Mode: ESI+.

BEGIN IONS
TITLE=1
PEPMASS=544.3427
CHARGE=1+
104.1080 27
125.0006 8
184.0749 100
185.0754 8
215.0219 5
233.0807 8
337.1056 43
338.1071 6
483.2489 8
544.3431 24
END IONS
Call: LPC 20:4, C28H50NO7P, [M+H]+; lysophosphatidylcholine by its class-specific fragments. Retention 381 s.
Peak assignments: 104.1080 C5H14NO+; 125.0006 C2H6O4P+; 544.3431 precursor

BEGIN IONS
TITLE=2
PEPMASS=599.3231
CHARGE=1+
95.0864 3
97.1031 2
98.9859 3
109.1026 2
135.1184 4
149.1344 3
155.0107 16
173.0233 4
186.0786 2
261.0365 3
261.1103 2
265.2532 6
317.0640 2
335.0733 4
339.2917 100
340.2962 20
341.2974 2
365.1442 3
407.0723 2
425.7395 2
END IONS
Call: Likely formula C27H51O12P ([M+H]+, ion C27H52O12P+). Class: Glycerophospholipids. Retention 394 s.
Peak assignments: 155.0107 C3H8O5P+; 265.2532 C18H33O+; 335.0733 C9H20O11P+; 339.2917 C21H39O3+

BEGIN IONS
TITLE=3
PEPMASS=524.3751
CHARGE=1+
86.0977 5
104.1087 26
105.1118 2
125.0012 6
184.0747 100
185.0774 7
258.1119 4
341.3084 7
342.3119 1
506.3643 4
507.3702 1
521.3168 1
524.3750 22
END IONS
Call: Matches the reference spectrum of LPC 18:0: C26H54NO7P, ion [M+H]+. Class: lysophosphatidylcholine. Retention 429 s.
Peak assignments: 86.0977 C5H12N+; 104.1087 C5H14NO+; 125.0012 C2H6O4P+; 506.3643 C26H53NO6P+ loss of H2O; 524.3750 precursor

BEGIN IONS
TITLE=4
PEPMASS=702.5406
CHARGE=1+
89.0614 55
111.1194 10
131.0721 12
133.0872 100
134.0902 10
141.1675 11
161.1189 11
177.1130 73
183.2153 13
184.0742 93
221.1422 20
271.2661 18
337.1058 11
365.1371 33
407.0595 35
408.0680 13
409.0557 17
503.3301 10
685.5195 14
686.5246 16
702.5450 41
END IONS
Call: Precursor ion composition C39H77NO7P+; no structure assigned. Retention 441 s.
Peak assignments: 131.0721 C6H11O3+; 161.1189 C8H17O3+; 271.2661 C17H35O2+; 685.5195 C39H74O7P+ loss of NH3; 702.5450 precursor

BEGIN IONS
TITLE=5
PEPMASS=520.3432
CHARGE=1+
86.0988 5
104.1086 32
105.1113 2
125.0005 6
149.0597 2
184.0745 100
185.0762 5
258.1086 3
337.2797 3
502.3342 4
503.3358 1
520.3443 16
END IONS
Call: Lipid: LPC 18:2 (C26H50NO7P, [M+H]+). Retention 380 s.
Peak assignments: 104.1086 C5H14NO+; 125.0005 C2H6O4P+; 502.3342 C26H49NO6P+ loss of H2O; 520.3443 precursor

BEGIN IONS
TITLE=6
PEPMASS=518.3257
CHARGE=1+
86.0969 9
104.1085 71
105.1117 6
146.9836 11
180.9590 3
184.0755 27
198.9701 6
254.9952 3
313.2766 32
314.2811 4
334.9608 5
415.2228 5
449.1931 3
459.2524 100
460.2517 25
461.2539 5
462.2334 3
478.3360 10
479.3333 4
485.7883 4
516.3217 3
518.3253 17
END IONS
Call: Level 3: C24H50NO7P | [M+Na]+ | LPC 16:0 or isomer. Retention 393 s.
Peak assignments: 86.0969 C5H12N+; 104.1085 C5H14NO+; 415.2228 C19H37NaO6P+; 459.2524 C21H41NaO7P+ loss of C3H9N

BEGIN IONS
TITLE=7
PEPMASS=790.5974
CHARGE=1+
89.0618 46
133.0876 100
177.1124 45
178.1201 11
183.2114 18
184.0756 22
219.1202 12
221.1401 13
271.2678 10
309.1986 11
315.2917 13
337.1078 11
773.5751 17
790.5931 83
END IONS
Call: Ion formula C39H84NO14+; adduct and structure open. Class: Organooxygen compounds. Retention 446 s.
Peak assignments: 89.0618 C4H9O2+; 133.0876 C6H13O3+; 177.1124 C8H17O4+; 183.2114 C13H27+; 184.0756 C12H10NO+; 221.1401 C10H21O5+; 315.2917 C19H39O3+; 790.5931 precursor

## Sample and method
Species: Homo sapiens
Instrument: maXis
Preparation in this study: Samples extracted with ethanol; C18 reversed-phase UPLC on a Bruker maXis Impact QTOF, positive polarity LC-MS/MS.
Clinical group: healthy late preterm infant
Method: C18 RP-UPLC maXis Impact positive mode
Material: feces
Keywords: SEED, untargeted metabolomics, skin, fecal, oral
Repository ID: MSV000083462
